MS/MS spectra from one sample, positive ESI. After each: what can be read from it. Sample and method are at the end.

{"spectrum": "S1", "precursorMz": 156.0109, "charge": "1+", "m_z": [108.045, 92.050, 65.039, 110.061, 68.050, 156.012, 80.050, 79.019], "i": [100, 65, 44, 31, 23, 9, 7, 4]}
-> Sulfanilic acid, Nc1ccc(S(=O)(=O)O)cc1; C6H7NO3S, [M+H-H2O]+. No standard was run. Likely class: Benzene and substituted derivatives. Elutes at 145 s.
Ranked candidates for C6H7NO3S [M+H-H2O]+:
  Sulfanilic acid, Nc1ccc(S(=O)(=O)O)cc1 (0.99)
  something else (0.01)
Peak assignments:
  65.039 C5H5+
  68.050 C4H6N+
  79.019 C5H3O+
  80.050 C5H6N+
  92.050 C6H6N+ (*c1ccc(N)cc1)
  108.045 C6H6NO+
  156.012 C6H6NO2S+ (precursor)

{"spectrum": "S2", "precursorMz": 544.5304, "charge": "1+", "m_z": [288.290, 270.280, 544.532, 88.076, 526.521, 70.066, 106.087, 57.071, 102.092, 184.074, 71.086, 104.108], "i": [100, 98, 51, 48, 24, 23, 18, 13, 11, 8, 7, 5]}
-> C33H70NO4+ fits the precursor and fragments; [M+H]+ of C33H69NO4. Structure not assigned. Elutes at 201 s.
Peak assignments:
  57.071 C4H9+
  70.066 C4H8N+
  71.086 C5H11+
  88.076 C4H10NO+
  102.092 C5H12NO+
  104.108 C5H14NO+
  106.087 C4H12NO2+
  270.280 C17H36NO+
  288.290 C17H38NO2+
  526.521 C33H68NO3+
  544.532 C33H70NO4+ (precursor)

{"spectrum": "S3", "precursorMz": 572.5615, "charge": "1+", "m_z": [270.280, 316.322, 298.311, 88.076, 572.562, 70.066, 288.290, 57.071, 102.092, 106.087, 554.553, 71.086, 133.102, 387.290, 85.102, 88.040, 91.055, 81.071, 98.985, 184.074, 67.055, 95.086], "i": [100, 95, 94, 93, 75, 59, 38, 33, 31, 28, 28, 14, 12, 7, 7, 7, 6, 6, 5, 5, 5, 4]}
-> Ion formula C35H74NO4+; adduct and structure open. Elutes at 210 s.
Peak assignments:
  57.071 C4H9+
  67.055 C5H7+
  71.086 C5H11+
  81.071 C6H9+
  85.102 C6H13+
  91.055 C7H7+
  95.086 C7H11+
  133.102 C10H13+
  270.280 C17H36NO+
  288.290 C17H38NO2+
  298.311 C19H40NO+
  316.322 C19H42NO2+
  554.553 C35H72NO3+
  572.562 C35H74NO4+ (precursor)

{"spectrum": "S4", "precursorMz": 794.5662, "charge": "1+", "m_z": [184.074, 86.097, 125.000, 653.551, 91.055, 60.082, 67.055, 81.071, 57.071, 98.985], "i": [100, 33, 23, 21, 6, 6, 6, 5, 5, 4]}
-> Ion formula C45H81NO8P+; adduct and structure open. Elutes at 255 s.
Peak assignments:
  57.071 C4H9+
  60.082 C3H10N+
  67.055 C5H7+
  81.071 C6H9+
  86.097 C5H12N+
  91.055 C7H7+
  98.985 H4O4P+
  125.000 C2H6O4P+
  184.074 C5H15NO4P+

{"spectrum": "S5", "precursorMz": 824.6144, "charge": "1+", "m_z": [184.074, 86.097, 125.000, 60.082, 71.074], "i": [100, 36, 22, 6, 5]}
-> Likely formula C47H86NO8P ([M+H]+, ion C47H87NO8P+). Elutes at 261 s.
Peak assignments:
  60.082 C3H10N+
  86.097 C5H12N+
  125.000 C2H6O4P+
  184.074 C5H15NO4P+

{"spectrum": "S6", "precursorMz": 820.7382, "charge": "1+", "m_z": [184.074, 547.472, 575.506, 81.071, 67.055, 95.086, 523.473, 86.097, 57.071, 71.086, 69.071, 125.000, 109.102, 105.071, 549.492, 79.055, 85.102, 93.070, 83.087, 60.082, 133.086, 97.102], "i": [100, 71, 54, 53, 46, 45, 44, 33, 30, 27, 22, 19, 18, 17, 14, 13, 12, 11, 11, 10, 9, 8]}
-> Precursor ion composition C51H98NO6+; no structure assigned. Elutes at 314 s.
Peak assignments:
  57.071 C4H9+
  60.082 C3H10N+
  67.055 C5H7+
  69.071 C5H9+
  71.086 C5H11+
  79.055 C6H7+
  81.071 C6H9+
  83.087 C6H11+
  85.102 C6H13+
  86.097 C5H12N+
  93.070 C7H9+
  95.086 C7H11+
  97.102 C7H13+
  105.071 C8H9+
  109.102 C8H13+
  184.074 C9H12O4+•
  549.492 C35H65O4+
  575.506 C37H67O4+

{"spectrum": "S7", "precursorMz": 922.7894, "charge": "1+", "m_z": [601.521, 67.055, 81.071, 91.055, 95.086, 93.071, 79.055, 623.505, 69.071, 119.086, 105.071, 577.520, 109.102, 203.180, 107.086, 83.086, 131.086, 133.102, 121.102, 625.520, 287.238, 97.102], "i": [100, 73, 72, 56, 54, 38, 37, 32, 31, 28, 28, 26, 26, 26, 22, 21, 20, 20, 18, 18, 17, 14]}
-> triacylglycerol; TG 56:7; C59H100O6; [M+NH4]+. Elutes at 325 s.
Peak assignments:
  67.055 C5H7+
  69.071 C5H9+
  79.055 C6H7+
  81.071 C6H9+
  83.086 C6H11+
  91.055 C7H7+
  93.071 C7H9+
  95.086 C7H11+
  97.102 C7H13+
  105.071 C8H9+
  107.086 C8H11+
  109.102 C8H13+
  119.086 C9H11+
  121.102 C9H13+
  131.086 C10H11+
  133.102 C10H13+
  203.180 C15H23+
  287.238 C20H31O+
  577.520 C37H69O4+
  601.521 C39H69O4+
  623.505 C41H67O4+
  625.520 C41H69O4+

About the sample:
Source: Mus musculus
MS platform: Q Exactive Plus
Study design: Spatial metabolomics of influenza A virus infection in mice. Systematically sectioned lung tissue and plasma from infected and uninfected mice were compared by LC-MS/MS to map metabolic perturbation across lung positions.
Sample metadata: health: influenza; extract: methanol-water then dichloromethane-methanol; material: lung tissue; method: C8 reverse phase, positive polarity, ddMS2, Q Exactive Plus; latitude and longitude as deposited: 35.19 N, 97.44 W; treatment: influenza A virus infection
Project: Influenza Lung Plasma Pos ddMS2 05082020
